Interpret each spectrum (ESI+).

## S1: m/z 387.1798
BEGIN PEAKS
77.0388: 3
79.0549: 2
93.0703: 4
105.0703: 100 (C8H9+)
119.0505: 4
121.0648: 17 (C8H9O+)
129.0550: 2
147.0653: 3
267.1227: 6 (C14H19O5+)
281.1031: 3
327.0848: 2
369.1669: 3
370.1766: 3
387.1808: 96 (C22H27O6+ precursor)
END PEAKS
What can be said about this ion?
Ion formula C22H27O6+; adduct and structure open. tR 41 s.

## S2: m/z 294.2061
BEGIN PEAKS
95.0876: 3
98.9767: 3
119.0811: 7
137.0606: 3
149.0294: 3
157.0508: 35
161.0956: 63 (C11H13O+)
165.0540: 13 (C9H9O3+)
175.1105: 22
179.1081: 15
193.1225: 4 (C12H17O2+)
203.1071: 35
221.1170: 100 (C13H17O3+)
221.1377: 8
238.1463: 8
249.1443: 3
277.1251: 10
277.1789: 38 (C17H25O3+)
277.2203: 16
277.2451: 6
278.1859: 6
294.2093: 39 (C17H28NO3+ precursor)
END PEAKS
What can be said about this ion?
Ion formula C17H28NO3+; adduct and structure open. tR 56 s.

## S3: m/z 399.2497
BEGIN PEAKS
55.0575: 1
57.0726: 2
101.0962: 4 (C6H13O+)
125.0028: 1
129.0490: 1
143.0091: 4
172.9436: 1
199.0726: 22 (C6H16O5P+)
214.9577: 1
232.9592: 1
256.9628: 5
258.9524: 1
274.9805: 1
287.1048: 2
296.2983: 1
299.1619: 32 (C12H28O6P+)
338.9670: 12
356.9721: 2
381.2601: 1
381.3117: 1
382.1969: 1
399.2489: 100 (C18H40O7P+ precursor)
END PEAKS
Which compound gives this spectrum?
Tri(butoxyethyl)phosphate, CCCCOCCOP(=O)(OCCOCCCC)OCCOCCCC or a close isomer (C18H39O7P, [M+H]+). Class: Organic phosphoric acids and derivatives. tR 75 s.
Possible structures for C18H39O7P [M+H]+ (probability): 0.48 Tri(butoxyethyl)phosphate, CCCCOCCOP(=O)(OCCOCCCC)OCCOCCCC; 0.52 something else

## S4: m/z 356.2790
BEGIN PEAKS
57.0730: 7
88.1138: 3
89.0589: 5
93.0702: 2
118.0813: 2
121.0651: 19 (C8H9O+)
133.0847: 4
165.0907: 19 (C10H13O2+)
209.1203: 2
227.1278: 100 (C12H19O4+)
253.1451: 3
321.2776: 3
339.2536: 13 (C20H35O4+)
356.2788: 50 (C20H38NO4+ precursor)
END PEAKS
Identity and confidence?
Ion formula C20H38NO4+; adduct and structure open. tR 79 s.

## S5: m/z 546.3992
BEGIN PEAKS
71.0911: 1
89.0589: 2
105.0716: 1
121.0626: 1
133.0850: 2
165.0932: 2
167.9922: 2
177.1120: 2
191.1028: 1
209.1183: 2 (C12H17O3+)
247.2045: 6 (C17H27O+)
291.2326: 11 (C19H31O2+)
315.1742: 1
315.1940: 1
335.2587: 3
359.1997: 1
403.2344: 11 (C20H35O8+)
528.0518: 1
529.2662: 1
529.3727: 38 (C29H53O8+)
530.3945: 1
546.4011: 100 (C29H56NO8+ precursor)
END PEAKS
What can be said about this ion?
Ion C29H56NO8+, likely [M+NH4]+ of C29H52O8; structure open. Class: Benzene and substituted derivatives. tR 88 s.
Possible structures for C29H52O8 [M+NH4]+ (probability): 0.31 CCCCCCC(C)(C)c1ccc(OCCOCCOCCOCCOCCOCCOCCO)cc1; 0.15 CCCCCCCCCc1ccc(OCCOCCOCCOCCOCCOCCOCCO)cc1; 0.05 CCC(C)CCC(CC)c1ccc(OCCOCCOCCOCCOCCOCCOCCO)cc1; 0.04 CC(C)CCCCCCc1ccc(OCCOCCOCCOCCOCCOCCOCCO)cc1; 0.45 something else

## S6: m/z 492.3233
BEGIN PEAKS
102.1280: 2
251.0477: 25
307.1097: 31 (C16H20O4P+)
363.1708: 85 (C20H28O4P+)
419.2349: 49 (C24H36O4P+)
475.2962: 100 (C28H44O4P+)
492.3238: 27 (C28H47NO4P+ precursor)
END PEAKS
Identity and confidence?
Ion C28H47NO4P+, likely [M+NH4]+ of C28H43O4P; structure open. Class: Organic phosphoric acids and derivatives. tR 96 s.
Possible structures for C28H43O4P [M+NH4]+ (probability): 0.43 bis(2,4-ditert-butylphenyl) hydrogen phosphate, CC(C)(C)c1ccc(OP(=O)(O)Oc2ccc(C(C)(C)C)cc2C(C)(C)C)c(C(C)(C)C)c1; 0.57 something else

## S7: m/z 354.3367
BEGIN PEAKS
55.0564: 7
69.0713: 9
81.0703: 10 (C6H9+)
83.0862: 5 (C6H11+)
95.0860: 8 (C7H11+)
97.1005: 6 (C7H13+)
109.1028: 6
111.1167: 5 (C8H15+)
121.1006: 6 (C9H13+)
135.1195: 5
147.1149: 5
175.1472: 5 (C13H19+)
193.1577: 8 (C13H21O+)
212.2016: 15 (C13H26NO+)
228.1944: 8 (C13H26NO2+)
254.2492: 9 (C16H32NO+)
301.2894: 22 (C22H37+)
309.3118: 6
319.3000: 53 (C22H39O+)
336.3254: 69 (C22H42NO+)
337.3116: 16 (C22H41O2+)
354.3366: 100 (C22H44NO2+ precursor)
END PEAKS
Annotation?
Ion formula C22H44NO2+; adduct and structure open. tR 162 s.

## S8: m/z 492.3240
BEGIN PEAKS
102.1283: 15
175.1132: 4
251.0472: 26 (C12H12O4P+)
307.1091: 34 (C16H20O4P+)
325.2152: 3
355.0684: 3
363.1720: 79 (C20H28O4P+)
378.3475: 2
397.0638: 2
411.0965: 2
419.2330: 50 (C24H36O4P+)
431.9900: 2
475.1815: 3
475.2961: 100 (C28H44O4P+)
END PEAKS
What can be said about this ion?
Ion C28H47NO4P+, likely [M+NH4]+ of C28H43O4P; structure open. Class: Organic phosphoric acids and derivatives. tR 174 s.
Possible structures for C28H43O4P [M+NH4]+ (probability): 0.42 bis(2,4-ditert-butylphenyl) hydrogen phosphate, CC(C)(C)c1ccc(OP(=O)(O)Oc2ccc(C(C)(C)C)cc2C(C)(C)C)c(C(C)(C)C)c1; 0.58 something else

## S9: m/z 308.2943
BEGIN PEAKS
55.0555: 4
57.0740: 4
69.0713: 8
81.0699: 11 (C6H9+)
83.0883: 4
95.0868: 6
97.1007: 7 (C7H13+)
100.0826: 5
105.0722: 5
109.1019: 3 (C8H13+)
121.1006: 4 (C9H13+)
123.1169: 5 (C9H15+)
147.1162: 4 (C11H15+)
161.1340: 4
189.1588: 4
193.1895: 4
235.2284: 5
273.1256: 5
273.2568: 27 (C20H33+)
291.1805: 8
291.2664: 55 (C20H35O+)
308.2950: 100 (C20H38NO+ precursor)
END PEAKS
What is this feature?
Ion formula C20H38NO+; adduct and structure open. tR 178 s.

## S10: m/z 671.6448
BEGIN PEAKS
59.0595: 8 (C2H7N2+)
59.0645: 7
60.0627: 3
123.1166: 3
133.0994: 3
142.1269: 2
175.1462: 6
203.1741: 9 (C10H23N2O2+)
212.2019: 4
254.2540: 4
280.2644: 4 (C18H34NO+)
301.2932: 9
319.2986: 67 (C22H39O+)
336.3258: 100 (C22H42NO+)
671.6390: 37 (C44H83N2O2+ precursor)
END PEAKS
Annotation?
Ion formula C44H83N2O2+; adduct and structure open. tR 235 s.

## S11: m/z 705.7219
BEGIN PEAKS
331.3461: 3
340.3582: 94 (C22H46NO+)
349.3501: 8
366.3729: 100 (C24H48NO+)
705.7213: 45 (C46H93N2O2+ precursor)
END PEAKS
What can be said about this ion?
Ion formula C46H93N2O2+; adduct and structure open. Class: Fatty Acyls. tR 328 s.

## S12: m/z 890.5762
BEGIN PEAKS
327.2888: 6 (C20H39O3+)
613.5172: 100 (C40H69O4+)
873.5473: 17 (C46H82O13P+)
890.5735: 15 (C46H85NO13P+ precursor)
END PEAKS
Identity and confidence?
Ion C46H85NO13P+, likely [M+NH4]+ of C46H81O13P; structure open. Class: Glycerophospholipids. tR 333 s.

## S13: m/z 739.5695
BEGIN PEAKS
146.9862: 1
349.1942: 2
413.2633: 2
534.5208: 2
556.4808: 1
556.5128: 17
679.4512: 1
680.4995: 15 (C37H72NNaO6P+)
739.5717: 100 (C40H81N2NaO6P+ precursor)
END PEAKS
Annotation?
Ion C40H81N2NaO6P+, likely [M+Na]+ of C40H81N2O6P; structure open. Class: Sphingolipids. tR 347 s.

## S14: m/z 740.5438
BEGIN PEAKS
88.1128: 13
350.3445: 1
551.5010: 19 (C35H67O4+)
556.4970: 2
556.8785: 1
557.5034: 2 (C34H70O3P+)
681.4913: 1
681.5232: 1
723.5185: 1 (C38H76O10P+)
738.1774: 1
740.5469: 100 (C38H79NO10P+ precursor)
END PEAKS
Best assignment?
Tentative composition C38H79NO10P+. tR 347 s.

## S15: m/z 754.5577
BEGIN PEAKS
438.9742: 2
563.7231: 5
565.5163: 100 (C36H69O4+)
681.4826: 6
737.5266: 2
737.5434: 7
754.5491: 39
END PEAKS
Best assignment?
PG 33:0, C39H77O10P, [M+NH4]+; phosphatidylglycerol (or its isomer BMP) by its class-specific fragments. tR 368 s.

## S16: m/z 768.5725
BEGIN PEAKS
88.1133: 4
534.5399: 5
535.5207: 5 (C39H67+)
556.5102: 7 (C37H66NO2+)
556.5346: 4
579.4812: 3
579.5311: 100 (C37H71O4+)
581.5249: 3
581.5573: 2
583.5450: 4
680.4962: 8
736.5816: 4
737.0616: 13
737.5831: 3
738.5593: 7 (C39H81NO9P+)
748.2130: 4
751.5407: 14
768.5694: 66 (C40H83NO10P+ precursor)
END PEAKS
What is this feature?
Level 3: PG 34:0 | C40H79O10P | [M+NH4]+. tR 371 s.

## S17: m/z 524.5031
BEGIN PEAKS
88.1118: 12 (C5H14N+)
224.2438: 6
236.2378: 55 (C16H30N+)
254.2471: 10 (C16H32NO+)
270.2814: 4
395.1859: 2
444.3388: 4
488.4859: 3
489.4659: 3
506.4898: 100 (C33H64NO2+)
507.2344: 6
507.4801: 22 (C33H63O3+)
524.5082: 13 (C33H66NO3+ precursor)
END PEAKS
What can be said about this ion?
Best formula C33H65NO3 as [M+H]+; not identified further. tR 399 s.

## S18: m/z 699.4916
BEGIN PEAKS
120.9656: 1
253.2480: 1
371.1002: 1
429.2373: 1
447.2473: 1 (C20H41NaO7P+)
579.5342: 21 (C35H72NaO4+)
593.1648: 1
601.5170: 26 (C37H70NaO4+)
651.4362: 1
699.4916: 100 (C37H73NaO8P+ precursor)
END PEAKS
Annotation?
Ion C37H73NaO8P+, likely [M+Na]+ of C37H73O8P; structure open. Class: Glycerophospholipids. tR 405 s.

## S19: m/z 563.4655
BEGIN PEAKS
57.0743: 1
163.1133: 5
173.0750: 6
191.1164: 4
209.1122: 6
219.1808: 4
237.1094: 9
247.1644: 6
247.1950: 2
265.1779: 14 (C16H25O3+)
275.1617: 8
293.1751: 14 (C17H25O4+)
433.3219: 2
461.4077: 11
483.3994: 2
517.4393: 7
517.4637: 20 (C34H61O3+)
545.4534: 67 (C35H61O4+)
546.4668: 7 (C35H62O4+•)
563.4639: 100 (C35H63O5+ precursor)
END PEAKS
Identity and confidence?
Ion formula C35H63O5+; adduct and structure open. This ion alone may not settle the call. tR 409 s.

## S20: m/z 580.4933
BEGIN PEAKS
57.0739: 2
149.0989: 5
163.1165: 3
191.1011: 2
201.1591: 5
219.1109: 2
229.1586: 9 (C16H21O+)
231.1793: 2
233.1390: 4
237.1117: 3
247.1687: 10 (C16H23O2+)
253.2515: 3
257.1537: 7 (C17H21O2+)
275.1640: 26 (C17H23O3+)
293.1732: 29 (C17H25O4+)
311.1879: 3
461.3929: 2
517.4610: 42 (C34H61O3+)
545.4515: 8
563.4634: 100 (C35H63O5+)
578.6586: 2
580.4930: 78 (C35H66NO5+ precursor)
END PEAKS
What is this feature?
Ion C35H66NO5+, likely [M+NH4]+ of C35H62O5; structure open. tR 409 s.

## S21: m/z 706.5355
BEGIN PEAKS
147.0704: 2
327.2916: 2
341.0216: 3
355.0693: 6
400.9782: 3
475.0074: 6
475.0181: 3
563.0814: 11
565.5214: 100 (C36H69O4+)
574.5131: 4
579.1031: 5
646.1965: 2
653.4632: 2
665.4352: 5
706.5360: 88 (C38H77NO8P+ precursor)
END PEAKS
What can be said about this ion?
phosphatidylethanolamine; PE 33:0; C38H76NO8P; [M+H]+. tR 425 s.

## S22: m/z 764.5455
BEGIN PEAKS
102.1283: 5 (C6H16N+)
184.0722: 18
185.0770: 5
579.5317: 100 (C37H71O4+)
END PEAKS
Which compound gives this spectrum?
Level 3: PS 34:0 | C40H78NO10P | [M+H]+. tR 455 s.

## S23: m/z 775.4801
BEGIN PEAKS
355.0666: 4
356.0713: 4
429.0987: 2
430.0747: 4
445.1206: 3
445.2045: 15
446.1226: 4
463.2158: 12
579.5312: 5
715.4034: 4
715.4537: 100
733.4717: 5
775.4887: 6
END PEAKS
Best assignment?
No annotation. tR 455 s.

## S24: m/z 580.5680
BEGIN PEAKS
252.2726: 4
264.2677: 44 (C18H34N+)
282.2796: 7 (C18H36NO+)
292.3002: 8 (C20H38N+)
532.5411: 2
544.5450: 11 (C37H70NO+)
562.5552: 100 (C37H72NO2+)
END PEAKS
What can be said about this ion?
Fragments are those of a ceramide. Mass fits Cer 18:1;O2/19:0, C37H73NO3, as [M+H]+. tR 467 s.

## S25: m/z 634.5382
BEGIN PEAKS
88.1128: 11
259.1315: 63 (C16H19O3+)
287.1989: 3 (C19H27O2+)
315.1956: 48 (C20H27O3+)
529.4089: 12
529.4286: 37
561.4419: 12
561.4600: 32
561.4727: 8 (C35H63NO4+•)
585.4839: 53 (C38H65O4+)
617.5106: 54 (C39H69O5+)
634.5359: 100 (C39H72NO5+ precursor)
END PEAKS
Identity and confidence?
Ion C39H72NO5+, likely [M+NH4]+ of C39H68O5; structure open. Class: Fatty Acyls. tR 467 s.

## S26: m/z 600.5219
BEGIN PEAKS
57.0743: 2
109.0995: 3
127.1098: 6
327.2487: 23
355.2844: 39 (C21H39O4+)
383.3117: 100
411.3408: 3
411.3586: 6
415.2588: 7
439.3761: 61 (C27H51O4+)
467.4136: 25 (C32H53NO+•)
495.4191: 5
495.4467: 12
523.4617: 3
583.4331: 5
END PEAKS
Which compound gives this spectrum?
The ion is best explained as C35H70NO6+. tR 470 s.

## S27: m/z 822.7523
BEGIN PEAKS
237.2209: 1
313.2667: 1
521.4536: 2 (C33H61O4+)
523.4675: 6
523.4966: 1
535.4759: 2
537.4875: 1
537.5057: 2
549.4855: 35 (C35H65O4+)
550.4894: 3
551.5012: 32 (C35H67O4+)
563.5009: 5 (C36H67O4+)
577.5081: 7 (C36H67NO4+•)
579.5325: 2 (C37H71O4+)
745.5992: 1
769.7747: 1
787.7504: 1
805.7320: 1
805.7701: 1
820.1030: 1
822.7475: 100 (C51H100NO6+ precursor)
END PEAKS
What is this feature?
Formula only (level 4): ion C51H100NO6+; adduct uncertain. tR 626 s.

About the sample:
Study design: Plasma metabolomics of high and low capacity running rats fed ad libitum or calorie restricted (40%) for one year. Animals were sampled fed or fasted. The aim is to link caloric restriction effects to intrinsic oxidative capacity.
This injection: material: lipid standards; method: reversed phase LC-QTOF; run type: standard
Project: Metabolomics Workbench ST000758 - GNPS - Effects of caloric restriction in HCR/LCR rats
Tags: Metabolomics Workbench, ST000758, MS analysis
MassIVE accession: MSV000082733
